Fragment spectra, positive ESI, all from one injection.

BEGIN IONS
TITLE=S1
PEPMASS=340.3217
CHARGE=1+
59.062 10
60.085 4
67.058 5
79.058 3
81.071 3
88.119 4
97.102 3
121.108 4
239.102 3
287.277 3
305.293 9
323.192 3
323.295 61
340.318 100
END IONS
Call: Main product ions: 323.295 C21H39O2+, 97.102 C7H13+. Ion formula C21H42NO2+; adduct and structure open. RT 2.7 min.

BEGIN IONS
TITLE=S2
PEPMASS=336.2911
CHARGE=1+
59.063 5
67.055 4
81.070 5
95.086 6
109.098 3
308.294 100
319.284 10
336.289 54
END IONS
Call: Main product ions: 308.294 C20H38NO+, 95.086 C7H11+, 81.070 C6H9+. Ion formula C21H38NO2+; adduct and structure open. RT 4.4 min.

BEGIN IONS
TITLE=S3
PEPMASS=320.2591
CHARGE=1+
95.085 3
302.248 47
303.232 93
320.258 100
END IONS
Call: Peaks explained: 303.232 C20H31O2+, 302.248 C20H32NO+. Ion formula C20H34NO2+; adduct and structure open. RT 2.3 min.

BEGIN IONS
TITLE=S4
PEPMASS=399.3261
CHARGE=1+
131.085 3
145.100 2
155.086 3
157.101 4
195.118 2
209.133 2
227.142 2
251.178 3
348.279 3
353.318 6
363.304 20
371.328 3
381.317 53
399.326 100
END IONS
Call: Main product ions: 381.317 C27H41O+, 363.304 C27H39+, 353.318 C26H41+, 157.101 C12H13+. Ion formula C27H43O2+; adduct and structure open. Class: Steroids and steroid derivatives. RT 3.4 min.

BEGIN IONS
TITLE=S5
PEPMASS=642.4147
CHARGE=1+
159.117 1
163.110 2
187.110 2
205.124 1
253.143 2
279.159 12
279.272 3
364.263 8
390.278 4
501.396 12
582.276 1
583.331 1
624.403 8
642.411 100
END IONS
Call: Fragments: 624.403 C34H59NO7P+, 501.396 C32H53O4+, 279.159 C16H23O4+. [M+H]+ of PE 29:4, C34H60NO8P (rule-based lipid annotation). RT 2.9 min.

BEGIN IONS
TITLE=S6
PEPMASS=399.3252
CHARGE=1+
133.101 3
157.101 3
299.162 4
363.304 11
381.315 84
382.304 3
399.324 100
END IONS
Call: Assigned ions: 381.315 C27H41O+, 363.304 C27H39+. Ion formula C27H43O2+; adduct and structure open. Class: Steroids and steroid derivatives. RT 2.6 min.
Possible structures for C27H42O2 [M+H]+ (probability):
CC(C)CCCC(C)C1CCC2C3=CC=C4CC(O)C5OC5C4(C)C3CCC21C (7%)
C=C1C(=CC=C2CCCC3(C)C2CCC3C(C)CCCC(C)C)CC2(O)CC1O2 (4%)
CC(C)CCCC(C)C1CC=C2C3=C(CCC21C)C1(C)CCC(O)CC1CC3=O (3%)
none of these (86%)

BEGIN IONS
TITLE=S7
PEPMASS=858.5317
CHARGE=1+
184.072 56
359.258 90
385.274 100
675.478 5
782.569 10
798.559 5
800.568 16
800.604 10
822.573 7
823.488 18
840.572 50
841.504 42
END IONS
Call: Peaks explained: 359.258 C23H35O3+, 184.072 C5H15NO4P+. Ion formula C48H77NO10P+; adduct and structure open. Class: Glycerophospholipids. RT 4.4 min.

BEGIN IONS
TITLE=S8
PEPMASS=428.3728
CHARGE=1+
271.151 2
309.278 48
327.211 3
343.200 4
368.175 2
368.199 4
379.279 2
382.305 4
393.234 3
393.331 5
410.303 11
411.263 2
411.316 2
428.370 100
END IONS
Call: Ion formula C25H50NO4+; adduct and structure open. RT 1.7 min.

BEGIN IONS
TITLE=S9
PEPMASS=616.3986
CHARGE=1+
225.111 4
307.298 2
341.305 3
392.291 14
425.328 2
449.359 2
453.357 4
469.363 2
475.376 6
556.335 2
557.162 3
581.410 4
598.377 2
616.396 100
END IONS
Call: Main product ions: 475.376 C30H51O4+, 392.291 C20H43NO4P+, 225.111 C12H17O4+. PE 27:3, C32H58NO8P, [M+H]+; phosphatidylethanolamine by its class-specific fragments. RT 3.1 min.

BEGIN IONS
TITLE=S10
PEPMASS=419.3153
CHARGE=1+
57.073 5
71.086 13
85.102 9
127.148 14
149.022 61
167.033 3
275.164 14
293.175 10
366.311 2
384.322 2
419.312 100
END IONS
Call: Fragments: 149.022 C8H5O3+, 127.148 C9H19+. Ion formula C26H43O4+; adduct and structure open. Class: Benzene and substituted derivatives. RT 4.7 min.

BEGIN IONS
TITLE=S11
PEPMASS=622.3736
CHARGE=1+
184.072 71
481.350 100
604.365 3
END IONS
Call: Assigned ions: 481.350 C28H49O6+, 184.072 C5H15NO4P+. Ion formula C30H57NO10P+; adduct and structure open. Class: Glycerophospholipids. RT 2.8 min.

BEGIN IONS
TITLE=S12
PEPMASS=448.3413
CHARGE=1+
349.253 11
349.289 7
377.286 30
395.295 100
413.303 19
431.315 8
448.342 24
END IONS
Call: Assigned ions: 431.315 C27H43O4+, 413.303 C27H41O3+, 395.295 C27H39O2+, 377.286 C27H37O+, 349.289 C26H37+, 349.253 C25H33O+. Ion formula C27H46NO4+; adduct and structure open. Class: Steroids and steroid derivatives. RT 1.8 min.

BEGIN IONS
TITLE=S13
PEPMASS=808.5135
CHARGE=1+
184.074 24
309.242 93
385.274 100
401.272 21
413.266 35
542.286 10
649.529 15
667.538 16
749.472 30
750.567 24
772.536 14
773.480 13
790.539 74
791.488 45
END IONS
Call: Peaks explained: 791.488 C44H72O10P+, 749.472 C42H70O9P+, 309.242 C19H33O3+. Ion formula C44H75NO10P+; adduct and structure open. Class: Glycerophospholipids. RT 4.4 min.

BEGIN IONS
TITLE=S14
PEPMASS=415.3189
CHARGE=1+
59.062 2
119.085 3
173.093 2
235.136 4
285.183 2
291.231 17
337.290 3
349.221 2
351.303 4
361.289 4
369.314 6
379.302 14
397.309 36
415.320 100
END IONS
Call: Fragments: 397.309 C27H41O2+, 379.302 C27H39O+, 369.314 C26H41O+, 291.231 C19H31O2+. Ion formula C27H43O3+; adduct and structure open. Class: Steroids and steroid derivatives. RT 1.9 min.

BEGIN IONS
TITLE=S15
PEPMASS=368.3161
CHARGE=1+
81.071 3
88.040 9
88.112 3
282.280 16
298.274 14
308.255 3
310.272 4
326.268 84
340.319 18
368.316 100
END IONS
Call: Fragment formulas: 340.319 C21H42NO2+, 326.268 C19H36NO3+. Ion formula C22H42NO3+; adduct and structure open. RT 3.5 min.

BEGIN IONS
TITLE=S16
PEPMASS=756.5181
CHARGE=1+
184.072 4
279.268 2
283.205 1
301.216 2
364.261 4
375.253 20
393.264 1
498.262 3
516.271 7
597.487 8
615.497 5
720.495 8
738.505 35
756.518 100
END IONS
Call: Fragment formulas: 738.505 C41H73NO8P+, 720.495 C41H71NO7P+, 516.271 C25H43NO8P+, 375.253 C23H35O4+. Ion formula C41H75NO9P+; adduct and structure open. Class: Glycerophospholipids. RT 4.2 min.

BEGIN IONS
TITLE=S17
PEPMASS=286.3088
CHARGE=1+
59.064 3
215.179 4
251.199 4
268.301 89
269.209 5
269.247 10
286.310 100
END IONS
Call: C18H40NO+; most likely C18H39NO as [M+H]+. No structure assigned. RT 1.8 min.

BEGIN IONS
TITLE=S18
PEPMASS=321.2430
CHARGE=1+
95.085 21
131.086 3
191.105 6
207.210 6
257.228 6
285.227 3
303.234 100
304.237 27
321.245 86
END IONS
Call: Fragment formulas: 303.234 C20H31O2+, 257.228 C19H29+, 95.085 C7H11+. Ion formula C20H33O3+; adduct and structure open. RT 2.3 min.

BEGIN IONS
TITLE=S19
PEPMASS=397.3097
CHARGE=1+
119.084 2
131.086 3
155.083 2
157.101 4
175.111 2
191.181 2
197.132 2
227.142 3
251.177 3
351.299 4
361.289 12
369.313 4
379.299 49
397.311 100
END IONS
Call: Main product ions: 379.299 C27H39O+, 361.289 C27H37+. Ion formula C27H41O2+; adduct and structure open. RT 2.7 min.

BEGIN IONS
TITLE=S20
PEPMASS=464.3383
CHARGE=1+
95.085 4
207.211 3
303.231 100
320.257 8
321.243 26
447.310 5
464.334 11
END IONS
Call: Assigned ions: 321.243 C20H33O3+, 320.257 C20H34NO2+, 303.231 C20H31O2+. Ion formula C27H46NO5+; adduct and structure open. RT 2.3 min.
Possible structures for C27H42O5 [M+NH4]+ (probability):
CC(C)CCCC(C)C1CCC2C(=CC(=O)OC3(C)CCC(O)CC3=O)C(=O)CCC21C (18%)
none of these (82%)

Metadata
Species: Mus musculus
Study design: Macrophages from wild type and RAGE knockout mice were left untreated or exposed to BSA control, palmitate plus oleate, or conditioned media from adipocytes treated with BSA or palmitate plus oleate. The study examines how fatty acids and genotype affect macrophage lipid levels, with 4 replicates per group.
Material: macrophages
Method: QTOF positive mode
Genotype: wild type
Study: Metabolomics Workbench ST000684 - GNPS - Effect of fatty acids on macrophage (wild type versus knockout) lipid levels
Tags: Metabolomics Workbench, ST000684, MS analysis
